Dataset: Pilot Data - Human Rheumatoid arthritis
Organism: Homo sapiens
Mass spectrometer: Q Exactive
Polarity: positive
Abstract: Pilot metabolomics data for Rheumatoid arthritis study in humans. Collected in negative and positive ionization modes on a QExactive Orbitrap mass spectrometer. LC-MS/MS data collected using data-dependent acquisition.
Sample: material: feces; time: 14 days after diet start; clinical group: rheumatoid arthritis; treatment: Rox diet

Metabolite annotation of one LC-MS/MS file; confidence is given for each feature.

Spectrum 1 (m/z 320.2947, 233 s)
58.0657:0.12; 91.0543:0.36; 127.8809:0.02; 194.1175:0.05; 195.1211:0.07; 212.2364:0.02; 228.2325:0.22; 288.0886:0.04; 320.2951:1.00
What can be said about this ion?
Ion C21H38NO+, likely [M]+ of C21H38NO; structure open. Estimated probability 0.92.
Peaks:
- 58.0657 C3H8N+
- 91.0543 C7H7+
- 228.2325 C14H30NO+ (C7H8 lost)
- 320.2951 C21H38NO+ (precursor)
Candidates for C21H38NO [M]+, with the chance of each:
- benzyl-(12-hydroxydodecyl)-dimethylazanium, C[N+](C)(CCCCCCCCCCCCO)Cc1ccccc1 0.48
- benzyl-(2-hydroxydodecyl)-dimethylazanium, CCCCCCCCCCC(O)C[N+](C)(C)Cc1ccccc1 0.12
- benzyl-(11-hydroxydodecyl)-dimethylazanium, CC(O)CCCCCCCCCC[N+](C)(C)Cc1ccccc1 0.10
- something else 0.30

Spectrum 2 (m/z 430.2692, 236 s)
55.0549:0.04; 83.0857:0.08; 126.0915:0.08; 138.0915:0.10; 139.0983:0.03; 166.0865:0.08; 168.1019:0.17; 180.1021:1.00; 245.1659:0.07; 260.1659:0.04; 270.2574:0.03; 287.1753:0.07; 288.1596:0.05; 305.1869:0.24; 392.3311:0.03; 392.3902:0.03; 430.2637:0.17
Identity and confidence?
The ion is C24H36N3O4+. Estimated probability 0.96.
Peaks:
- 83.0857 C6H11+
- 126.0915 C7H12NO+
- 138.0915 C8H12NO+
- 166.0865 C9H12NO2+
- 168.1019 C9H14NO2+
- 180.1021 C10H14NO2+
- 245.1659 C15H21N2O+
- 287.1753 C17H23N2O2+
- 288.1596 C17H22NO3+
- 305.1869 C17H25N2O3+

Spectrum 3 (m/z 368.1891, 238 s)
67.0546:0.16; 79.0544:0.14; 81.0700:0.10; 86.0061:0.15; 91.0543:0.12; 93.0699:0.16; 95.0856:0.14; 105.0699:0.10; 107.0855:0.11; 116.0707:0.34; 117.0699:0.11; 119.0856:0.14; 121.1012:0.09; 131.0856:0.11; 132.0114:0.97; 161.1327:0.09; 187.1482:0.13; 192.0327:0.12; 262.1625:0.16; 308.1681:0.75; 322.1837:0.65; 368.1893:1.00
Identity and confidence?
Ion C19H30NO4S+, likely [M+H]+ of C19H29NO4S; structure open. Estimated probability 0.91.
Peaks:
- 67.0546 C5H7+
- 79.0544 C6H7+
- 81.0700 C6H9+
- 86.0061 C3H4NS+
- 91.0543 C7H7+
- 93.0699 C7H9+
- 95.0856 C7H11+
- 105.0699 C8H9+
- 107.0855 C8H11+
- 116.0707 C5H10NO2+
- 117.0699 C9H9+
- 119.0856 C9H11+
- 121.1012 C9H13+
- 131.0856 C10H11+
- 132.0114 C4H6NO2S+
- 161.1327 C12H17+
- 187.1482 C14H19+
- 192.0327 C6H10NO4S+
- 262.1625 C16H24NS+
- 308.1681 C17H26NO2S+ (C2H4O2 lost)
- 322.1837 C18H28NO2S+ (CH2O2 lost)
- 368.1893 C19H30NO4S+ (precursor)

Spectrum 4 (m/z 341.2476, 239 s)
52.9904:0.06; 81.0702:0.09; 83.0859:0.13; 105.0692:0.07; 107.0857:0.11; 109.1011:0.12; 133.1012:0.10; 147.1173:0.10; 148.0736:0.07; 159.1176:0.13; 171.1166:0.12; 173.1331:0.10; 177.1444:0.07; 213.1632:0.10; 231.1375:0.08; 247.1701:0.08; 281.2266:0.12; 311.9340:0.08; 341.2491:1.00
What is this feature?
The ion is C23H33O2+. Estimated probability 0.98.
Peaks:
- 81.0702 C6H9+
- 83.0859 C6H11+
- 105.0692 C8H9+
- 107.0857 C8H11+
- 109.1011 C8H13+
- 133.1012 C10H13+
- 147.1173 C11H15+
- 159.1176 C12H15+
- 171.1166 C13H15+
- 173.1331 C13H17+
- 213.1632 C16H21+
- 231.1375 C15H19O2+
- 247.1701 C16H23O2+ (C7H10 lost)
- 281.2266 C21H29+ (C2H4O2 lost)
- 341.2491 C23H33O2+ (precursor)
Candidates, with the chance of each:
- Nor-3k, 7a-COOH, CC(CC(=O)O)C1CCC2C3C(O)CC4CC(=O)CCC4(C)C3CCC12C as [M+H-2H2O]+ 0.14
- CC(CC(=O)O)C1CCC2C3C=CC4CC(O)CCC4(C)C3CC(O)C12C as [M+H-2H2O]+ 0.07
- C#CC1(OC(C)=O)CCC2C3CCC4CC=CCC4(C)C3CCC21C as [M+H]+ 0.05
- C=CC1=CCC2C3CC=C4CC(OC(C)=O)CCC4(C)C3CCC12C as [M+H]+ 0.05
- something else 0.69

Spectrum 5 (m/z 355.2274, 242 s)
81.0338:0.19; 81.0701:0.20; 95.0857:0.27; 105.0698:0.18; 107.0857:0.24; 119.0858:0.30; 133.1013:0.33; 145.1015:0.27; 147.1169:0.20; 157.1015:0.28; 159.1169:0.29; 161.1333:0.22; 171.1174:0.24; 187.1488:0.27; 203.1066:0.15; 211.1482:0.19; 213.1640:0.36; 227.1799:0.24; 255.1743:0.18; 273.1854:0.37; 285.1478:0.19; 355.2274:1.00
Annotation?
The ion is C23H31O3+. Estimated probability 0.97.
Peaks:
- 81.0338 C5H5O+
- 81.0701 C6H9+
- 95.0857 C7H11+
- 105.0698 C8H9+
- 107.0857 C8H11+
- 119.0858 C9H11+
- 133.1013 C10H13+
- 145.1015 C11H13+
- 147.1169 C11H15+
- 157.1015 C12H13+
- 159.1169 C12H15+
- 161.1333 C12H17+
- 171.1174 C13H15+
- 187.1488 C14H19+
- 203.1066 C13H15O2+
- 211.1482 C16H19+
- 213.1640 C16H21+
- 227.1799 C17H23+
- 255.1743 C18H23O+
- 273.1854 C18H25O2+ (C5H6O lost)
- 285.1478 C18H21O3+ (C5H10 lost)
- 355.2274 C23H31O3+ (precursor)

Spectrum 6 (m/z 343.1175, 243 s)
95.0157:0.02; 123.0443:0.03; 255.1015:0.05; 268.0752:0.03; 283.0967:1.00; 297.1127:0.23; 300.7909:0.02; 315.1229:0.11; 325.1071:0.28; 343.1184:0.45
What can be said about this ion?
The ion is C19H19O6+. Estimated probability 1.00.
Peaks:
- 255.1015 C16H15O3+ (C3H4O3 lost)
- 283.0967 C17H15O4+ (C2H4O2 lost)
- 297.1127 C18H17O4+ (CH2O2 lost)
- 315.1229 C18H19O5+ (CO lost)
- 325.1071 C19H17O5+ (H2O lost)
- 343.1184 C19H19O6+ (precursor)

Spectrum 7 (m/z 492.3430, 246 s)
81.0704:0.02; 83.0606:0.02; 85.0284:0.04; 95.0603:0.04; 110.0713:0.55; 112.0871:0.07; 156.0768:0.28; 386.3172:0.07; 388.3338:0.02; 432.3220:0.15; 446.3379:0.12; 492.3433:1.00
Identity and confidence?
The ion is C27H46N3O5+. Estimated probability 0.99.
Peaks:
- 81.0704 C6H9+
- 85.0284 C4H5O2+
- 95.0603 C5H7N2+
- 110.0713 C5H8N3+
- 112.0871 C5H10N3+
- 156.0768 C6H10N3O2+
- 386.3172 C24H40N3O+
- 432.3220 C25H42N3O3+ (C2H4O2 lost)
- 446.3379 C26H44N3O3+ (CH2O2 lost)
- 492.3433 C27H46N3O5+ (precursor)

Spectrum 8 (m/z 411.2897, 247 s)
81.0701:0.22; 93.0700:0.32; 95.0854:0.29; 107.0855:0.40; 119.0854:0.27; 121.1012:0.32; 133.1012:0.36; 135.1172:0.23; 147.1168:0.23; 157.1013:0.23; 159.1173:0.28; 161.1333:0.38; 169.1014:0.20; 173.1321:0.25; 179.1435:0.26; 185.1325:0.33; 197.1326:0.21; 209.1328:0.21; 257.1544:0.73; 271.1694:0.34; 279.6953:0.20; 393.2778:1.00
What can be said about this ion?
The ion is C27H39O3+. Estimated probability 0.95.
Peaks:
- 81.0701 C6H9+
- 93.0700 C7H9+
- 95.0854 C7H11+
- 107.0855 C8H11+
- 119.0854 C9H11+
- 121.1012 C9H13+
- 133.1012 C10H13+
- 135.1172 C10H15+
- 147.1168 C11H15+
- 157.1013 C12H13+
- 159.1173 C12H15+
- 161.1333 C12H17+
- 169.1014 C13H13+
- 173.1321 C13H17+
- 179.1435 C12H19O+
- 185.1325 C14H17+
- 197.1326 C15H17+
- 209.1328 C16H17+
- 257.1544 C17H21O2+
- 271.1694 C18H23O2+
- 393.2778 C27H37O2+ (H2O lost)

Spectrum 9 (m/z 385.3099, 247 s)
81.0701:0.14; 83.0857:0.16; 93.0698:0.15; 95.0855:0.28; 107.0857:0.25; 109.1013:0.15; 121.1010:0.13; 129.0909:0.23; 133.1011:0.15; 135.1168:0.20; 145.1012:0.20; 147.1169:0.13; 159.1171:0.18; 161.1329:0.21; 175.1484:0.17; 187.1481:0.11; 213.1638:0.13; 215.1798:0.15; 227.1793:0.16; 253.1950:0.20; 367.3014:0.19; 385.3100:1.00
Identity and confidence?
The ion is C26H41O2+. Estimated probability 1.00.
Peaks:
- 81.0701 C6H9+
- 83.0857 C6H11+
- 93.0698 C7H9+
- 95.0855 C7H11+
- 107.0857 C8H11+
- 109.1013 C8H13+
- 121.1010 C9H13+
- 129.0909 C7H13O2+
- 133.1011 C10H13+
- 135.1168 C10H15+
- 145.1012 C11H13+
- 147.1169 C11H15+
- 159.1171 C12H15+
- 161.1329 C12H17+
- 175.1484 C13H19+
- 187.1481 C14H19+
- 213.1638 C16H21+
- 215.1798 C16H23+
- 227.1793 C17H23+
- 253.1950 C19H25+
- 385.3100 C26H41O2+ (precursor)

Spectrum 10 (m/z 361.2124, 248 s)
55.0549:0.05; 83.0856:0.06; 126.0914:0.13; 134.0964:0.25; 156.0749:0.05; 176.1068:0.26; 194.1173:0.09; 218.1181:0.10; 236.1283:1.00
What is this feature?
Best formula C20H28N2O4 as [M+H]+; not identified further.
Peaks:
- 55.0549 C4H7+
- 83.0856 C6H11+
- 126.0914 C7H12NO+
- 134.0964 C9H12N+
- 176.1068 C11H14NO+
- 194.1173 C11H16NO2+
- 218.1181 C13H16NO2+
- 236.1283 C13H18NO3+

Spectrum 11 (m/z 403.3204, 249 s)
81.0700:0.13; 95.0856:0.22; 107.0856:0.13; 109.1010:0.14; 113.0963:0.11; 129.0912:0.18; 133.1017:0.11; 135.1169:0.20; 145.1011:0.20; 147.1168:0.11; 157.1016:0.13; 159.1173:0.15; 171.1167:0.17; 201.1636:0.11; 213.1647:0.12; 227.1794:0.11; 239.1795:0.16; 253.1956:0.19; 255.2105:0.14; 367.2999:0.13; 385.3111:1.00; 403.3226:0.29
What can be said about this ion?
The ion is C26H43O3+. Estimated probability 1.00.
Peaks:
- 81.0700 C6H9+
- 95.0856 C7H11+
- 107.0856 C8H11+
- 109.1010 C8H13+
- 113.0963 C7H13O+
- 129.0912 C7H13O2+
- 133.1017 C10H13+
- 135.1169 C10H15+
- 145.1011 C11H13+
- 147.1168 C11H15+
- 157.1016 C12H13+
- 159.1173 C12H15+
- 171.1167 C13H15+
- 201.1636 C15H21+
- 213.1647 C16H21+
- 227.1794 C17H23+
- 255.2105 C19H27+
- 367.2999 C26H39O+ (2 H2O lost)
- 385.3111 C26H41O2+ (H2O lost)
- 403.3226 C26H43O3+ (precursor)

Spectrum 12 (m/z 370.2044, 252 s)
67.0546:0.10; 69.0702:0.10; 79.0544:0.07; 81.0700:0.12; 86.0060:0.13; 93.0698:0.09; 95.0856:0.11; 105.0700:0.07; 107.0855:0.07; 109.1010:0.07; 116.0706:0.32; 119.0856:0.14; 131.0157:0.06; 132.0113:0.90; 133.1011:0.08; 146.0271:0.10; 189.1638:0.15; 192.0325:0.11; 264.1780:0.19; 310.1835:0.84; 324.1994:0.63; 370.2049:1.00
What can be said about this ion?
Ion C19H32NO4S+, likely [M+H]+ of C19H31NO4S; structure open. Estimated probability 0.88.
Peaks:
- 67.0546 C5H7+
- 69.0702 C5H9+
- 79.0544 C6H7+
- 81.0700 C6H9+
- 86.0060 C3H4NS+
- 93.0698 C7H9+
- 95.0856 C7H11+
- 105.0700 C8H9+
- 107.0855 C8H11+
- 109.1010 C8H13+
- 116.0706 C5H10NO2+
- 119.0856 C9H11+
- 131.0157 C5H7O2S+
- 132.0113 C4H6NO2S+
- 133.1011 C10H13+
- 146.0271 C5H8NO2S+
- 189.1638 C14H21+
- 192.0325 C6H10NO4S+
- 264.1780 C16H26NS+
- 310.1835 C17H28NO2S+ (C2H4O2 lost)
- 324.1994 C18H30NO2S+ (CH2O2 lost)
- 370.2049 C19H32NO4S+ (precursor)

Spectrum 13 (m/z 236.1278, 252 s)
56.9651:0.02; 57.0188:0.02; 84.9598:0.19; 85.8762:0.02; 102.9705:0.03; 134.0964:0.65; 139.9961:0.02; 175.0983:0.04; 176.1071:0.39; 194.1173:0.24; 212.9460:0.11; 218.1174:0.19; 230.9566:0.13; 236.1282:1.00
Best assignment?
Ion C13H18NO3+, likely [M+H]+ of C13H17NO3; structure open. Estimated probability 0.96.
Peaks:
- 134.0964 C9H12N+
- 176.1071 C11H14NO+ (C2H4O2 lost)
- 194.1173 C11H16NO2+ (C2H2O lost)
- 218.1174 C13H16NO2+ (H2O lost)
- 236.1282 C13H18NO3+ (precursor)

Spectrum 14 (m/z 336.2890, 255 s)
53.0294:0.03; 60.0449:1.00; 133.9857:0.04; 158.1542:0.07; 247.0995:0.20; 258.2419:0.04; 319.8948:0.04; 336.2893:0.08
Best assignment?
The ion is C21H38NO2+. Estimated probability 0.93.
Peaks:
- 60.0449 C2H6NO+
- 158.1542 C9H20NO+
- 336.2893 C21H38NO2+ (precursor)

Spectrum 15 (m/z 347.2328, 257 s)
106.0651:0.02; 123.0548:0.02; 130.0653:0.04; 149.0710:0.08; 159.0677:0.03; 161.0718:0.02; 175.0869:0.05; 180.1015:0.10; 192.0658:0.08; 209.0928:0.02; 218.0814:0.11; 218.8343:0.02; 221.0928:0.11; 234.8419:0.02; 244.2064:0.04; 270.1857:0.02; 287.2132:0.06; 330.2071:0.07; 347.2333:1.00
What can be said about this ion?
Ion C20H31N2O3+, likely [M+H]+ of C20H30N2O3; structure open. Estimated probability 0.87.
Peaks:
- 106.0651 C7H8N+
- 123.0548 C6H7N2O+
- 130.0653 C9H8N+
- 149.0710 C8H9N2O+
- 159.0677 C10H9NO+•
- 161.0718 C9H9N2O+
- 175.0869 C10H11N2O+
- 180.1015 C10H14NO2+
- 192.0658 C10H10NO3+
- 209.0928 C10H13N2O3+
- 218.0814 C12H12NO3+
- 221.0928 C11H13N2O3+
- 244.2064 C17H26N+
- 270.1857 C18H24NO+ (C2H7NO2 lost)
- 330.2071 C20H28NO3+ (NH3 lost)
- 347.2333 C20H31N2O3+ (precursor)

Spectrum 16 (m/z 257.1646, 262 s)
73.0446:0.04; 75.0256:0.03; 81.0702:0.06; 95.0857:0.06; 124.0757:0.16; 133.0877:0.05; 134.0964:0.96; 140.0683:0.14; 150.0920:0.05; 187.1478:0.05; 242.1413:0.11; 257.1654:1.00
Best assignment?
Best ion formula, uncertain: C16H21N2O+. Estimated probability 0.67.
Peaks:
- 81.0702 C6H9+
- 95.0857 C7H11+
- 124.0757 C7H10NO+
- 134.0964 C9H12N+
- 150.0920 C9H12NO+
- 187.1478 C14H19+ (C2H2N2O lost)
- 242.1413 C15H18N2O+•
- 257.1654 C16H21N2O+ (precursor)

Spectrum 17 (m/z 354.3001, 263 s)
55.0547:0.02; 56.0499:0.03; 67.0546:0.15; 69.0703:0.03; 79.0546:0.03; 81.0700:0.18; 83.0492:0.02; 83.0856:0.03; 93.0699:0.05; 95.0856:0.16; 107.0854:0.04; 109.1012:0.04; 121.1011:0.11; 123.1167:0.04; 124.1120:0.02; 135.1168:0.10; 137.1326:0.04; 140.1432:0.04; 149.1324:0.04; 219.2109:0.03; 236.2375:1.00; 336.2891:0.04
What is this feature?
Ion C21H40NO3+, likely [M+H]+ of C21H39NO3; structure open. Estimated probability 0.90.
Peaks:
- 67.0546 C5H7+
- 81.0700 C6H9+
- 93.0699 C7H9+
- 95.0856 C7H11+
- 107.0854 C8H11+
- 109.1012 C8H13+
- 121.1011 C9H13+
- 123.1167 C9H15+
- 135.1168 C10H15+
- 137.1326 C10H17+
- 140.1432 C9H18N+
- 236.2375 C16H30N+

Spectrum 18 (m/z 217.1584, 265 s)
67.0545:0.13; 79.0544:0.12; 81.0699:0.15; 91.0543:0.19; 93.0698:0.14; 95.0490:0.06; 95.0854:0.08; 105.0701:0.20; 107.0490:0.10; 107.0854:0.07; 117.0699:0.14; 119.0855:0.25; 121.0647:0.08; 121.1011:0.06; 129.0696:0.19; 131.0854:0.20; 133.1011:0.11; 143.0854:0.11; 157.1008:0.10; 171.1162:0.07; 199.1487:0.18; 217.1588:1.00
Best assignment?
The ion is C15H21O+. Estimated probability 1.00.
Peaks:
- 67.0545 C5H7+
- 79.0544 C6H7+
- 81.0699 C6H9+
- 91.0543 C7H7+
- 93.0698 C7H9+
- 95.0490 C6H7O+
- 95.0854 C7H11+
- 105.0701 C8H9+
- 107.0490 C7H7O+
- 107.0854 C8H11+
- 117.0699 C9H9+
- 119.0855 C9H11+ (C6H10O lost)
- 121.0647 C8H9O+ (C7H12 lost)
- 121.1011 C9H13+ (C6H8O lost)
- 129.0696 C10H9+ (C5H12O lost)
- 131.0854 C10H11+ (C5H10O lost)
- 133.1011 C10H13+ (C5H8O lost)
- 143.0854 C11H11+ (C4H10O lost)
- 157.1008 C12H13+ (C3H8O lost)
- 171.1162 C13H15+ (C2H6O lost)
- 199.1487 C15H19+ (H2O lost)
- 217.1588 C15H21O+ (precursor)

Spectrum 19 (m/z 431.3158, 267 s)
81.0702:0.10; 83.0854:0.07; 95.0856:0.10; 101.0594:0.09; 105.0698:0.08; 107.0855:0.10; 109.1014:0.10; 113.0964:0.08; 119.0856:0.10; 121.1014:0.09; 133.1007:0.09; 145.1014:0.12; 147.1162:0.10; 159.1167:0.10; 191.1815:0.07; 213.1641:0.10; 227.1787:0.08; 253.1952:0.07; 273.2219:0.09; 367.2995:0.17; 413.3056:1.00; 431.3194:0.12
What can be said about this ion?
The ion is C27H43O4+. Estimated probability 1.00.
Peaks:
- 81.0702 C6H9+
- 83.0854 C6H11+
- 95.0856 C7H11+
- 101.0594 C5H9O2+
- 105.0698 C8H9+
- 107.0855 C8H11+
- 109.1014 C8H13+
- 113.0964 C7H13O+
- 119.0856 C9H11+
- 121.1014 C9H13+
- 133.1007 C10H13+
- 145.1014 C11H13+
- 147.1162 C11H15+
- 159.1167 C12H15+
- 213.1641 C16H21+
- 227.1787 C17H23+
- 253.1952 C19H25+
- 273.2219 C19H29O+
- 367.2995 C26H39O+ (CH2O2 + H2O lost)
- 413.3056 C27H41O3+ (H2O lost)
- 431.3194 C27H43O4+ (precursor)

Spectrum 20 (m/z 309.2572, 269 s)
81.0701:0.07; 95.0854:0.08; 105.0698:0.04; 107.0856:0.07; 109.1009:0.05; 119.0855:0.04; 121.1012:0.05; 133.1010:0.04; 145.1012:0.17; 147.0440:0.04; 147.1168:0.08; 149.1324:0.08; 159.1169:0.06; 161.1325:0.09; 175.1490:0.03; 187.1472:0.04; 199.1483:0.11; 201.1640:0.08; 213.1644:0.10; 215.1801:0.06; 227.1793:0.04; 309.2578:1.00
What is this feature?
The ion is C23H33+. Another ion of the same compound would help confirm this. Estimated probability 0.93.
Peaks:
- 81.0701 C6H9+
- 95.0854 C7H11+
- 105.0698 C8H9+
- 107.0856 C8H11+
- 109.1009 C8H13+
- 119.0855 C9H11+
- 121.1012 C9H13+
- 133.1010 C10H13+
- 145.1012 C11H13+
- 147.1168 C11H15+
- 149.1324 C11H17+
- 159.1169 C12H15+
- 161.1325 C12H17+
- 175.1490 C13H19+
- 199.1483 C15H19+
- 201.1640 C15H21+
- 213.1644 C16H21+ (C7H12 lost)
- 215.1801 C16H23+ (C7H10 lost)
- 227.1793 C17H23+ (C6H10 lost)
- 309.2578 C23H33+ (precursor)

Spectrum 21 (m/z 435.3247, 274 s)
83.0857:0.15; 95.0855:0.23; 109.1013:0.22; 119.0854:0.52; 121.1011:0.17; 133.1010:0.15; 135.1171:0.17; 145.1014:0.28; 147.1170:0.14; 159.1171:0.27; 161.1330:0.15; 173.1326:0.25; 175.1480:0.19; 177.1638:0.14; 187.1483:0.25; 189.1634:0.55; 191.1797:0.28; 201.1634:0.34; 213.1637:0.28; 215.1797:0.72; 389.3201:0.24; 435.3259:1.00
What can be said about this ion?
The ion is C30H43O2+. Estimated probability 0.97.
Peaks:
- 83.0857 C6H11+
- 95.0855 C7H11+
- 109.1013 C8H13+
- 119.0854 C9H11+
- 121.1011 C9H13+
- 133.1010 C10H13+
- 135.1171 C10H15+
- 145.1014 C11H13+
- 147.1170 C11H15+
- 159.1171 C12H15+
- 161.1330 C12H17+
- 173.1326 C13H17+
- 175.1480 C13H19+
- 177.1638 C13H21+
- 187.1483 C14H19+
- 189.1634 C14H21+
- 191.1797 C14H23+
- 201.1634 C15H21+
- 213.1637 C16H21+
- 215.1797 C16H23+
- 389.3201 C29H41+ (CH2O2 lost)
- 435.3259 C30H43O2+ (precursor)

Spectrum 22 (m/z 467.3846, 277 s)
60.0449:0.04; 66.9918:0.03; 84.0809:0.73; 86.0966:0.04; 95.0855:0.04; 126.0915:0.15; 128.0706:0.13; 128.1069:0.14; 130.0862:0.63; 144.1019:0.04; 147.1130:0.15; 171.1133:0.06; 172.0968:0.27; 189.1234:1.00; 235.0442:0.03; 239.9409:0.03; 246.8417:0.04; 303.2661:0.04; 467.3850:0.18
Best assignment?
Ion C27H51N2O4+, likely [M+H]+ of C27H50N2O4; structure open. Estimated probability 0.90.
Peaks:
- 84.0809 C5H10N+
- 86.0966 C5H12N+
- 95.0855 C7H11+
- 126.0915 C7H12NO+
- 128.0706 C6H10NO2+
- 128.1069 C7H14NO+
- 130.0862 C6H12NO2+
- 147.1130 C6H15N2O2+
- 171.1133 C8H15N2O2+
- 172.0968 C8H14NO3+
- 189.1234 C8H17N2O3+
- 467.3850 C27H51N2O4+ (precursor)

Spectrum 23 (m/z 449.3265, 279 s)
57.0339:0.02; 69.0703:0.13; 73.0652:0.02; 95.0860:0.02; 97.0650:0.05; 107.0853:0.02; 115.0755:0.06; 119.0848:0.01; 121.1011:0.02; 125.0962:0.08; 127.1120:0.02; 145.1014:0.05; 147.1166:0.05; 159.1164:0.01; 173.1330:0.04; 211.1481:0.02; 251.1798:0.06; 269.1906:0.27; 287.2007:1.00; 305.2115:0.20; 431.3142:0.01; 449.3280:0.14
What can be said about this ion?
The ion is C27H45O5+. Estimated probability 0.99.
Peaks:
- 69.0703 C5H9+
- 97.0650 C6H9O+
- 115.0755 C6H11O2+
- 125.0962 C8H13O+
- 145.1014 C11H13+
- 147.1166 C11H15+
- 287.2007 C19H27O2+
- 305.2115 C19H29O3+
- 449.3280 C27H45O5+ (precursor)

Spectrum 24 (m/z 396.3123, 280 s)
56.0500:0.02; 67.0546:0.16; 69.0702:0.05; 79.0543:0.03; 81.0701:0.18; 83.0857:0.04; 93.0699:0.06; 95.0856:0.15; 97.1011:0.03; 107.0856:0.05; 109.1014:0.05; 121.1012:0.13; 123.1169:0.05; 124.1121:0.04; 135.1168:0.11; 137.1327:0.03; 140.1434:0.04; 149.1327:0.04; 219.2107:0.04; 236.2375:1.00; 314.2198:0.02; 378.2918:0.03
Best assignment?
The ion is C23H42NO4+. Likely class: Fatty Acyls. Estimated probability 0.94.
Peaks:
- 67.0546 C5H7+
- 69.0702 C5H9+
- 81.0701 C6H9+
- 93.0699 C7H9+
- 95.0856 C7H11+
- 107.0856 C8H11+
- 109.1014 C8H13+
- 121.1012 C9H13+
- 123.1169 C9H15+
- 135.1168 C10H15+
- 140.1434 C9H18N+
- 236.2375 C16H30N+

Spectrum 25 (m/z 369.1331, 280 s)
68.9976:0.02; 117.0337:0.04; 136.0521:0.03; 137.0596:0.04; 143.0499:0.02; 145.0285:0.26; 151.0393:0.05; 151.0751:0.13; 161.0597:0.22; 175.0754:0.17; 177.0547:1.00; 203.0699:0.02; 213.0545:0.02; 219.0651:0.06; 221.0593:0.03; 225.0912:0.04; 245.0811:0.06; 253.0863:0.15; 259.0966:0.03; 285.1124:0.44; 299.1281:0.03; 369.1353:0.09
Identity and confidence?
Putatively curcumin (C21H20O6, [M+H]+): c1(C=CC(=O)CC(=O)C=Cc2ccc(O)c(OC)c2)ccc(O)c(OC)c1 The spectrum does not separate it from COc1ccc(C=CC(=O)CC(=O)C=Cc2cccc(O)c2OC)cc1O.
Peaks:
- 117.0337 C8H5O+
- 137.0596 C8H9O2+
- 145.0285 C9H5O2+
- 151.0393 C8H7O3+
- 151.0751 C9H11O2+
- 161.0597 C10H9O2+
- 175.0754 C11H11O2+
- 177.0547 C10H9O3+
- 203.0699 C12H11O3+
- 213.0545 C13H9O3+
- 219.0651 C12H11O4+
- 221.0593 C15H9O2+
- 225.0912 C15H13O2+
- 245.0811 C14H13O4+
- 253.0863 C16H13O3+
- 259.0966 C15H15O4+
- 285.1124 C17H17O4+ (C4H4O2 lost)
- 299.1281 C18H19O4+ (C3H2O2 lost)
- 369.1353 C21H21O6+ (precursor)
